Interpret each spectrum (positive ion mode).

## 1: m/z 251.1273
over 60%: 133.065 [C9H9O+ (C5H10O3 lost)] | 5 to 25%: 105.071 [C8H9+ (C6H10O4 lost)] 149.024 [C8H5O3+ (C6H14O lost)] 191.123 251.125 [precursor] | up to 5%: 79.055 103.054 163.075 177.051 181.081 193.090 233.117
ID: Best ion formula, uncertain: C14H19O4+. Class: Benzene and substituted derivatives. RT = 58 s

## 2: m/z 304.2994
over 60%: 304.300 [precursor] | 5 to 25%: 91.054 [C7H7+] 113.062 212.238 [C14H30N+ (C7H8 lost)] | up to 5%: 58.068 67.055 [C5H7+] 69.035 69.070 [C5H9+] 81.068 94.072 98.973 105.071 [C8H9+ (C13H29N lost)] 111.115 118.066 121.103 125.093 132.090 136.073 141.066 147.115 163.147 [C12H19+ (C9H19N lost)] 170.103 175.015 184.125 196.132 199.168 244.172 251.196 256.264 262.182 269.177 286.210 287.138 287.156 287.185 287.203
ID: Composition C21H38N+; not identified further. Class: Benzene and substituted derivatives. RT = 61 s

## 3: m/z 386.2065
over 60%: 313.120 [C17H17N2O4+ (C4H11N lost)] | 25 to 60%: 215.143 [C15H19O+ (C6H9N3O3 lost)] 369.181 [C21H25N2O4+ (NH3 lost)] 386.210 [precursor] | 5 to 25%: 159.080 173.132 [C13H17+] 187.111 [C13H15O+ (C8H13N3O3 lost)] 201.126 219.138 [C14H19O2+ (C7H9N3O2 lost)] 281.175 [C16H25O4+ (C5H3N3 lost)] | up to 5%: 57.072 119.086 131.085 145.099 157.102 159.116 173.096 183.116 187.147 257.059 323.217 351.201
ID: Formula only (level 4): ion C21H28N3O4+; adduct uncertain. RT = 67 s

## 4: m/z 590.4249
over 60%: 590.425 [precursor] | 5 to 25%: 291.231 [C19H31O2+] 573.401 [C31H57O9+ (NH3 lost)] | up to 5%: 89.061 104.107 121.067 133.086 165.090 177.111 209.119 221.138 247.207 [C17H27O+] 273.220 335.258 441.324 447.256 485.354 520.348 529.378 531.250 545.346 588.538
ID: C31H60NO9+; most likely C31H56O9 as [M+NH4]+. No structure assigned. Class: Phenol ethers. RT = 86 s.
Structure candidates for C31H56O9 [M+NH4]+, most likely first: CCCCCCCCCc1ccc(OCCOCCOCCOCCOCCOCCOCCOCCO)cc1, p=0.43; CCCCCCC(C)(C)c1ccc(OCCOCCOCCOCCOCCOCCOCCOCCO)cc1, p=0.11; CCCCC(CCCC)c1ccc(OCCOCCOCCOCCOCCOCCOCCOCCO)cc1, p=0.04; CCC(C)CCC(CC)c1ccc(OCCOCCOCCOCCOCCOCCOCCOCCO)cc1, p=0.04; not listed, p=0.38

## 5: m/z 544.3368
over 60%: 485.263 [C23H43NaO7P+ (C3H9N lost)] 544.335 [precursor] | 5 to 25%: 104.108 [C5H14NO+] 146.981 [C2H5NaO4P+] 339.288 | up to 5%: 441.238 542.595
ID: C26H52NNaO7P+; most likely C26H52NO7P as [M+Na]+. No structure assigned. Class: Glycerophospholipids. RT = 110 s

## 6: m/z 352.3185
over 60%: 335.294 [C22H39O2+ (NH3 lost)] 352.322 [precursor] | 5 to 25%: 81.071 95.085 [C7H11+] 317.281 | up to 5%: 67.056 69.071 79.053 109.101 [C8H13+] 121.100 123.117 [C9H15+] 135.118 137.132 141.129 161.132 165.164 195.174 [C13H23O+ (C9H19NO lost)] 219.174 235.201 237.188 251.202 289.293 299.273 307.299 [C21H39O+ (CH3NO lost)] 334.224 334.312
ID: Composition C22H42NO2+; not identified further. RT = 127 s

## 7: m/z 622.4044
over 60%: 622.408 [precursor] | 25 to 60%: 184.074 [C5H15NO4P+] | up to 5%: 104.109 125.000 459.213 562.316 592.320 620.414
ID: C31H61NO9P+; most likely C31H61NO9P as [M]+. No structure assigned. Class: Glycerophospholipids. RT = 155 s

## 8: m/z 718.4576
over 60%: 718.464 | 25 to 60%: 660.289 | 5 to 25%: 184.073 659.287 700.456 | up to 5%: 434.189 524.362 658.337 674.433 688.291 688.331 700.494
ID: No confident match or formula. RT = 158 s

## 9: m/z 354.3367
over 60%: 354.338 [precursor] | 25 to 60%: 319.299 [C22H39O+ (H2O + NH3 lost)] 336.326 [C22H42NO+ (H2O lost)] | 5 to 25%: 55.057 69.072 81.072 83.086 [C6H11+] 95.087 [C7H11+] 97.103 109.102 [C8H13+] 123.118 [C9H15+] 161.134 175.148 [C13H19+ (C9H25NO2 lost)] 212.201 [C13H26NO+ (C9H18O lost)] 228.197 [C13H26NO2+ (C9H18 lost)] 301.290 [C22H37+ (2 H2O + NH3 lost)] 337.309 [C22H41O2+ (NH3 lost)] | up to 5%: 67.058 103.076 [C5H11O2+] 111.116 [C8H15+] 119.087 121.102 133.100 135.118 [C10H15+] 147.117 [C11H15+] 149.025 149.134 151.150 177.166 179.175 193.159 [C13H21O+ (C9H23NO lost)] 195.177 207.209 249.220 254.245 336.290
ID: Composition C22H44NO2+; not identified further. RT = 163 s

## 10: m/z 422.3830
over 60%: 319.283 [C18H39O4+ (C5H13NO lost)] | 25 to 60%: 405.360 [C23H49O5+ (NH3 lost)] 422.381 [precursor] | 5 to 25%: 89.062 133.086 151.097 [C6H15O4+] 405.281 | up to 5%: 85.102 257.244 277.216 387.275 387.318
ID: C23H52NO5+; most likely C23H48O5 as [M+NH4]+. No structure assigned. Class: Organooxygen compounds. RT = 170 s

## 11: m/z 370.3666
over 60%: 311.294 [C20H39O2+ (C3H9N lost)] 370.366 [precursor] | up to 5%: 335.289 352.312 353.336
ID: Composition C23H48NO2+; not identified further. RT = 193 s

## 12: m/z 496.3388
over 60%: 496.341 [precursor] | 25 to 60%: 184.073 [C5H15NO4P+] | 5 to 25%: 283.178 478.331 [C24H49NO6P+ (H2O lost)] | up to 5%: 59.064 86.099 89.062 104.109 125.000 [C2H6O4P+] 133.086 177.112 258.102 313.277 [C22H35N+•] 461.371 461.413 478.310 479.384 479.415
ID: Composition C24H51NO7P+; not identified further. Class: Glycerophospholipids. RT = 193 s

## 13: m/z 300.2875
over 60%: 283.262 [C18H35O2+ (NH3 lost)] | 25 to 60%: 247.243 [C18H31+ (2 H2O + NH3 lost)] 265.254 [C18H33O+ (H2O + NH3 lost)] 300.289 [precursor] | 5 to 25%: 71.087 [C5H11+] 83.085 [C6H11+] 95.085 [C7H11+] 107.087 130.939 135.117 [C10H15+ (C8H23NO2 lost)] 149.131 163.149 [C12H19+ (C6H19NO2 lost)] 187.000 188.006 199.163 265.179 265.192 283.155 283.175 | up to 5%: 55.056 81.072 89.059 111.116 [C8H15+ (C10H23NO2 lost)] 121.102 136.941 139.114 151.113 153.125 157.137 167.140 167.180 177.163 191.184 265.138 265.224 283.185
ID: Composition C18H38NO2+; not identified further. RT = 203 s

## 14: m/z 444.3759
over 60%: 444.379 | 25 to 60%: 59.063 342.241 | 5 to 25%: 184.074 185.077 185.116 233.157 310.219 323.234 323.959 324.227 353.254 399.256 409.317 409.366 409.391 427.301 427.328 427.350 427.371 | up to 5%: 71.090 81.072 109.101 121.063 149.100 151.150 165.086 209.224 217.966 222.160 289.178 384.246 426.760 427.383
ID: No annotation. RT = 204 s

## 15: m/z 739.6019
over 60%: 381.298 [C21H42NaO4+] | 5 to 25%: 739.612 [precursor] | up to 5%: 219.177 348.332 349.327 413.258 413.273 652.345 686.477 704.470
ID: Composition C42H84NaO8+; not identified further. RT = 225 s

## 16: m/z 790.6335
over 60%: 184.073 [C5H15NO4P+] 400.357 [C27H46NO+] | 25 to 60%: 690.470 772.544 | 5 to 25%: 185.078 186.078 650.438 754.518 788.029
ID: phosphatidylcholine; PC 36:0; C44H88NO8P; [M+H]+. RT = 230 s

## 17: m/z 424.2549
over 60%: 136.972 [C3H5O2S2+] 182.978 [C4H7O4S2+] 407.223 | 25 to 60%: 164.968 [C4H5O3S2+] 295.104 [C12H23O4S2+ (C8H19N lost)] 424.257 [precursor] | 5 to 25%: 133.085 149.024 239.149 407.325 407.348 | up to 5%: 78.975 89.060 108.978 113.132 165.096 239.161 277.090 407.279
ID: C20H42NO4S2+; most likely C20H38O4S2 as [M+NH4]+. No structure assigned. RT = 242 s.
Structure candidates for C20H38O4S2 [M+NH4]+, most likely first: CCCCC(CC)COC(=O)CSSCC(=O)OCC(CC)CCCC, p=0.29; CC(C)CCCCCOC(=O)CSSCC(=O)OCCCCCC(C)C, p=0.14; octyl 2-[(2-octoxy-2-oxoethyl)disulfanyl]acetate, CCCCCCCCOC(=O)CSSCC(=O)OCCCCCCCC, p=0.07; CCCCC(C)CCOC(=O)CSSCC(=O)OCCC(C)CCCC, p=0.04; CC(C)CCC(C)COC(=O)CSSCC(=O)OCC(C)CCC(C)C, p=0.03; not listed, p=0.43

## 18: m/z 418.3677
over 60%: 401.340 [C27H45O2+ (NH3 lost)] | 25 to 60%: 383.328 | 5 to 25%: 365.320 [C27H41+ (2 H2O + NH3 lost)] 418.368 [precursor] | up to 5%: 157.100 159.118 175.112 184.073 185.127 229.153 329.288 355.336 401.228
ID: Composition C27H48NO2+; not identified further. This ion alone may not settle the call. RT = 255 s

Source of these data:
Sample origin: Rattus norvegicus
Method: reversed phase LC-QTOF
Time: 52 weeks of diet
Genotype: low capacity runner
Material: plasma
Feeding state: Fast
Treatment: ad libitum feeding
Title: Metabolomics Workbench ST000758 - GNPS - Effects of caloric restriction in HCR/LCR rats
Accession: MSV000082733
